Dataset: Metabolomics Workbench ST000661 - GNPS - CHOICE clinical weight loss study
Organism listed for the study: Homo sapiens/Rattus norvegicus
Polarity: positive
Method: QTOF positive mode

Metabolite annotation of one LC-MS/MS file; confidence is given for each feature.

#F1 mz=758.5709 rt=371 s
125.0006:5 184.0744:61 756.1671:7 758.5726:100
Level 3: PC 34:2 | C42H80NO8P | [M+H]+.
Assigned peaks: 125.0006 C2H6O4P+; 184.0744 C5H15NO4P+; 758.5726 precursor

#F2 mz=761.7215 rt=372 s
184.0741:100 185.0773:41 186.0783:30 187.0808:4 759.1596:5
Unassigned.

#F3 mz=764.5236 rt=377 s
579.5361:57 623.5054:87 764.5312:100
phosphatidylethanolamine; PE 38:6; C43H74NO8P; [M+H]+.
Assigned peaks: 579.5361 C37H71O4+; 623.5054 C41H67O4+; 764.5312 precursor

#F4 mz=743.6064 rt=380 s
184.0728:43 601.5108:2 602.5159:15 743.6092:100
sphingomyelin; SM 37:2;O2; C42H83N2O6P; [M+H]+.
Assigned peaks: 184.0728 C5H15NO4P+; 743.6092 precursor

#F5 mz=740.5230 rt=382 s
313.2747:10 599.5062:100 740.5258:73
The ion is C41H75NO8P+. Class: Glycerophospholipids. Confidence 0.94.
Assigned peaks: 313.2747 C19H37O3+; 599.5062 C39H67O4+; 740.5258 precursor

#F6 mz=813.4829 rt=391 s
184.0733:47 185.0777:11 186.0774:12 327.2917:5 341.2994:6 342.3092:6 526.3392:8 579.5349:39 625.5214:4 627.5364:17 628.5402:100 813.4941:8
Not annotated.

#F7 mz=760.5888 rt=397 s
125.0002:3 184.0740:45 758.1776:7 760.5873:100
PC 34:1, C42H82NO8P, [M+H]+; phosphatidylcholine by its class-specific fragments.
Assigned peaks: 125.0002 C2H6O4P+; 184.0740 C5H15NO4P+; 760.5873 precursor

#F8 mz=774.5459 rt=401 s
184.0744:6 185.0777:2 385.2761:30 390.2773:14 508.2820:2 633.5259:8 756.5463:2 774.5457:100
The ion is C45H77NO7P+. Class: Glycerophospholipids. Confidence 1.00.
Assigned peaks: 184.0744 C5H15NO4P+; 385.2761 C25H37O3+; 390.2773 C20H41NO4P+; 508.2820 C27H43NO6P+; 633.5259 C43H69O3+; 774.5457 precursor

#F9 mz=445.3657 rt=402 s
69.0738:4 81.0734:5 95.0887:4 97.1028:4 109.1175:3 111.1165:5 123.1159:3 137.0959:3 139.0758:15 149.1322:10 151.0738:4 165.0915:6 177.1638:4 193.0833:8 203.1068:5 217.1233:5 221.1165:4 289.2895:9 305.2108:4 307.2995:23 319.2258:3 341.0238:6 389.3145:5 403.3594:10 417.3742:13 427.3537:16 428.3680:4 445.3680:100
The ion is C29H49O3+. Confidence 0.98.
Assigned peaks: 111.1165 C8H15+; 137.0959 C9H13O+; 139.0758 C8H11O2+; 149.1322 C11H17+; 165.0915 C10H13O2+; 177.1638 C13H21+; 203.1068 C13H15O2+; 217.1233 C14H17O2+; 221.1165 C13H17O3+; 289.2895 C21H37+; 305.2108 C19H29O3+; 307.2995 C21H39O+; 319.2258 C20H31O3+; 403.3594 C27H47O2+; 417.3742 C28H49O2+; 428.3680 C29H48O2+•; 445.3680 precursor

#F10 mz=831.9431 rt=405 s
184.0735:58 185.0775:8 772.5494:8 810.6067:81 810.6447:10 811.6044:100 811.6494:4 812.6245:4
Unassigned.

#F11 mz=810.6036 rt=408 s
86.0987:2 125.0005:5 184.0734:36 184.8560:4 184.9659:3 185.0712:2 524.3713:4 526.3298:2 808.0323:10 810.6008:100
[M+H]+ of PC 38:4, C46H84NO8P (rule-based lipid annotation). Possibly an in-source product of F10.
Assigned peaks: 125.0005 C2H6O4P+; 184.0734 C5H15NO4P+; 524.3713 C26H55NO7P+; 526.3298 C28H49NO6P+; 810.6008 precursor

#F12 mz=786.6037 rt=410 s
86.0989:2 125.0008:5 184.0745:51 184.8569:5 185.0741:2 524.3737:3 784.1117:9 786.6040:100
Fragments are those of a phosphatidylcholine. Mass fits PC 36:2, C44H84NO8P, as [M+H]+.
Assigned peaks: 125.0008 C2H6O4P+; 184.0745 C5H15NO4P+; 524.3737 C26H55NO7P+; 786.6040 precursor

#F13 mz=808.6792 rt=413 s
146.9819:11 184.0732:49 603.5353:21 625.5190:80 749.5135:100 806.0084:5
Unassigned.

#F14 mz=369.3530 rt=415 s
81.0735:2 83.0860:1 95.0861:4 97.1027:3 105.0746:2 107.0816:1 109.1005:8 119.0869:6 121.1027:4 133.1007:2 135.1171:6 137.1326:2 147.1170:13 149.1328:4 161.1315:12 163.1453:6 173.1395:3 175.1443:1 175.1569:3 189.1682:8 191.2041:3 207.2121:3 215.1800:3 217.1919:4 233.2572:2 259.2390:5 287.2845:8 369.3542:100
The ion is C27H45+. Class: Steroids and steroid derivatives. Confidence 0.99.
Assigned peaks: 83.0860 C6H11+; 95.0861 C7H11+; 97.1027 C7H13+; 109.1005 C8H13+; 119.0869 C9H11+; 121.1027 C9H13+; 133.1007 C10H13+; 135.1171 C10H15+; 137.1326 C10H17+; 147.1170 C11H15+; 149.1328 C11H17+; 207.2121 C15H27+; 215.1800 C16H23+; 369.3542 precursor

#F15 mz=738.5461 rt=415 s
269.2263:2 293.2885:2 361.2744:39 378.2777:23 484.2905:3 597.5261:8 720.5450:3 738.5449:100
Likely formula C42H76NO7P ([M+H]+, ion C42H77NO7P+). Class: Glycerophospholipids. Confidence 0.98.
Assigned peaks: 269.2263 C20H29+; 361.2744 C23H37O3+; 597.5261 C40H69O3+; 738.5449 precursor

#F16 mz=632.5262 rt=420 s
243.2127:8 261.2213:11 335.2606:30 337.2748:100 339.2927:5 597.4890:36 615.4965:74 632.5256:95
Head-group and chain ions give diacylglycerol: DG 18:2_18:3, C39H66O5, [M+NH4]+.
Assigned peaks: 243.2127 C18H27+; 261.2213 C18H29O+; 335.2606 C21H35O3+; 337.2748 C21H37O3+; 597.4890 C39H65O4+; 615.4965 C39H67O5+; 632.5256 precursor

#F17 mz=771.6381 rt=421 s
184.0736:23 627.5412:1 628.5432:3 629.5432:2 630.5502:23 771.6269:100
Lipid: SM 39:2;O2 (C44H87N2O6P, [M+H]+).
Assigned peaks: 184.0736 C5H15NO4P+; 628.5432 C37H75NO4P+

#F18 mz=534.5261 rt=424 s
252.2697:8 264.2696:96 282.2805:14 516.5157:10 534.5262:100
The ion is C35H68NO2+. Class: Sphingolipids. Confidence 1.00.
Assigned peaks: 252.2697 C17H34N+; 264.2696 C18H34N+; 282.2805 C18H36NO+; 516.5157 C35H66NO+; 534.5262 precursor

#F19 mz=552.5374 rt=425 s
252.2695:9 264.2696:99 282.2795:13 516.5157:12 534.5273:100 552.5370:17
Level 3: Cer 18:1;O2/17:0 | C35H69NO3 | [M+H]+. Double-bond positions are not determined.
Assigned peaks: 252.2695 C17H34N+; 264.2696 C18H34N+; 282.2795 C18H36NO+; 516.5157 C35H66NO+; 534.5273 C35H68NO2+; 552.5370 precursor

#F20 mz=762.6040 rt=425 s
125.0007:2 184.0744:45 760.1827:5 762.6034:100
phosphatidylcholine; PC 34:0; C42H84NO8P; [M+H]+.
Assigned peaks: 125.0007 C2H6O4P+; 184.0744 C5H15NO4P+; 762.6034 precursor

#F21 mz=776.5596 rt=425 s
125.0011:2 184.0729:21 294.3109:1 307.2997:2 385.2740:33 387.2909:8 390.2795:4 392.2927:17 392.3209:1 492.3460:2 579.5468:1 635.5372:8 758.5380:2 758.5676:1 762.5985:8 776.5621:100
The ion is C45H79NO7P+. Class: Glycerophospholipids. Confidence 0.99.
Assigned peaks: 125.0011 C2H6O4P+; 184.0729 C5H15NO4P+; 307.2997 C21H39O+; 387.2909 C25H39O3+; 392.2927 C20H43NO4P+; 492.3460 C25H51NO6P+; 776.5621 precursor

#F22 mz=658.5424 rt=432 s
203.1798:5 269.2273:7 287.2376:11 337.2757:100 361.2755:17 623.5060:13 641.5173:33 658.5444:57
Fragments are those of a diacylglycerol. Mass fits DG 18:2_20:4, C41H68O5, as [M+NH4]+.
Assigned peaks: 203.1798 C15H23+; 269.2273 C20H29+; 287.2376 C20H31O+; 337.2757 C21H37O3+; 361.2755 C23H37O3+; 623.5060 C41H67O4+; 641.5173 C41H69O5+; 658.5444 precursor
